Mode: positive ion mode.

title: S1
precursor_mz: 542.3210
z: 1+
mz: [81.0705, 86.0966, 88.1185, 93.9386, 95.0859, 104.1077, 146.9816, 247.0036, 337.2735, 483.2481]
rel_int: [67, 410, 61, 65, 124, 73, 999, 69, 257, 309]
ann: ["C6H9+", "C5H12N+", null, null, "C7H11+", "C5H14NO+", "C2H5NaO4P+", null, null, "C23H41NaO7P+ (C3H9N lost)"]
Interpretation: Ion C26H50NNaO7P+, likely [M+Na]+ of C26H50NO7P; structure open. Likely class: Glycerophospholipids. Confidence 0.95. RT = 5.9 min

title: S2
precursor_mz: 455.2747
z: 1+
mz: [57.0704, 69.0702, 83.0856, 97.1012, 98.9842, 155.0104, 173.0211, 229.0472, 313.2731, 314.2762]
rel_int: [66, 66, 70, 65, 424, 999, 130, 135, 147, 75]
ann: ["C4H9+", "C5H9+", "C6H11+", "C7H13+", "H4O4P+", "C3H8O5P+", "C3H10O6P+", "C6H14O7P+", "C19H37O3+ (C2H7O5P lost)", null]
Interpretation: Ion C21H44O8P+, likely [M+H]+ of C21H43O8P; structure open. Likely class: Glycerophospholipids. Confidence 0.97. RT = 6.2 min

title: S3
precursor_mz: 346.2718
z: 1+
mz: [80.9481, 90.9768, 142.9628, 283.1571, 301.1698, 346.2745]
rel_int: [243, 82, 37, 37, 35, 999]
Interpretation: No confident match or formula. RT = 7.0 min

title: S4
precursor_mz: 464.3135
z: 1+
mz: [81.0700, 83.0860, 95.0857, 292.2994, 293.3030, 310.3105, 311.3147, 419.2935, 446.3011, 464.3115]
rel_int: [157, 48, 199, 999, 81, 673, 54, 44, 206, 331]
ann: ["C6H9+", "C6H11+", "C7H11+", "C20H38N+ (C3H9O6P lost)", null, "C20H40NO+ (C3H7O5P lost)", null, null, "C23H45NO5P+ (H2O lost)", "precursor"]
Interpretation: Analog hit: LPE O-16:1 | [M+H]+ | delta +26.0157 | +C2H2. 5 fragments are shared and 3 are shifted. So [M+H]+ of C23H46NO6P. Probably C2H2 more (two carbons and a double bond); the site is not known. Treat the relationship as a lead only. RT = 6.5 min

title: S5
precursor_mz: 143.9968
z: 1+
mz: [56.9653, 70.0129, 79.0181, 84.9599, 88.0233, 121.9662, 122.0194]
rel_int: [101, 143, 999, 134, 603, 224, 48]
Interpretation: Unassigned. RT = 5.8 min

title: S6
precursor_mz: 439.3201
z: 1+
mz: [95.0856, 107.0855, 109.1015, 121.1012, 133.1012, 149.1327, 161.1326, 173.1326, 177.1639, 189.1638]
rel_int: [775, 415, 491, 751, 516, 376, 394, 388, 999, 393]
ann: ["C7H11+", "C8H11+", "C8H13+", "C9H13+", "C10H13+", "C11H17+", "C12H17+", "C13H17+", null, "C14H21+"]
Interpretation: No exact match. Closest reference: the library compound, CC(=CCCC(C)C1CCC2(C)C3=CCC4C(C)(C)C(=O)CCC4(C)C3CCC12C)C(=O)O ([M+H]+ 455.3520), shifted by -16.0313 (-CH4). (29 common, 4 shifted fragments) So [M+H]+ of C29H42O3. The formula is firmer than the structure. RT = 6.2 min

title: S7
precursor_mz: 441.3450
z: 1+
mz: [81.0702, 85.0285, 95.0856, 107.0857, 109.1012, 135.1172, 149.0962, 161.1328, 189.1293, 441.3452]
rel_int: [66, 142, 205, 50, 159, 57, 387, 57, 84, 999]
ann: ["C6H9+", "C4H5O2+", "C7H11+", "C8H11+", "C8H13+", "C10H15+", "C10H13O+", "C12H17+", null, "precursor"]
Interpretation: Ion formula C26H46N2NaO2+; adduct and structure open. Another ion of the same compound would help confirm this. Confidence 0.93. RT = 5.5 min

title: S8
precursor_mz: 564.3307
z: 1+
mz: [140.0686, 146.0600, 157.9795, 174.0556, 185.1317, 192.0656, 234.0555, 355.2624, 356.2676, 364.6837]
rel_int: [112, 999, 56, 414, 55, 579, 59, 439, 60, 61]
ann: [null, "C9H8NO+", null, "C10H8NO2+", "C14H17+", "C10H10NO3+", "C15H8NO2+", "C24H35O2+", null, null]
Interpretation: Ion C34H46NO6+, likely [M+H]+ of C34H45NO6; structure open. Likely class: Steroids and steroid derivatives. Confidence 0.92. RT = 5.9 min.
Chance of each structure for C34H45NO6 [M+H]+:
- CC(CCC(=O)O)C1CCC2C3C(=O)CC4CC(OC(=O)CC5C(=O)Nc6ccccc65)CCC4(C)C3CCC12C (in silico): 0.14
- CC(CCC(=O)O)C1CCC2C3CCC4CC(OC(=O)CC5C(=O)Nc6ccccc65)CCC4(C)C3CC(=O)C12C (in silico): 0.05
- not listed: 0.81

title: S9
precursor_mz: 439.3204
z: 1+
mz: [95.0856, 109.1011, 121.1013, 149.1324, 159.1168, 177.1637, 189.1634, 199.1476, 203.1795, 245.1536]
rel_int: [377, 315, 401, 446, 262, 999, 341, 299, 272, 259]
ann: ["C7H11+", "C8H13+", "C9H13+", "C11H17+", "C12H15+", "C13H21+", "C14H21+", "C15H19+", "C15H23+", null]
Interpretation: Level 3: related to the [M+H-H2O]+ ion of 3-Hydroxy-11-ursen-28,13-olide, CC1CCC23CCC4(C)C5(C)CCC6C(C)(C)C(O)CCC6(C)C5C=CC4(OC2=O)C3C1C, with +O -CH2 (+1.9793 Da). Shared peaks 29, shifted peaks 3. Ion formula C29H43O3+. The formula is firmer than the structure. RT = 7.0 min

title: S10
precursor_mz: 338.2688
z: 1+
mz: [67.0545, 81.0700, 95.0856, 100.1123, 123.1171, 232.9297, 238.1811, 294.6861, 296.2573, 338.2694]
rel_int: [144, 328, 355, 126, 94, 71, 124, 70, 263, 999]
ann: ["C5H7+", "C6H9+", "C7H11+", "C6H14N+", "C9H15+", null, "C14H24NO2+ (C6H12O lost)", null, "C18H34NO2+ (C2H2O lost)", "precursor"]
Interpretation: Ion formula C20H36NO3+; adduct and structure open. Confidence 0.99. RT = 6.8 min

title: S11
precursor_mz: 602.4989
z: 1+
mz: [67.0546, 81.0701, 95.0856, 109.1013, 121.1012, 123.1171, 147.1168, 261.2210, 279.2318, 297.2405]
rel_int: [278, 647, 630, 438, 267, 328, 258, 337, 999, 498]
ann: ["C5H7+", "C6H9+", "C7H11+", "C8H13+", "C9H13+", "C9H15+", "C11H15+", "C18H29O+", "C18H31O2+", null]
Interpretation: Ion C34H68NO7+, likely [M+NH4]+ of C34H64O7; structure open. Confidence 0.91. RT = 7.1 min
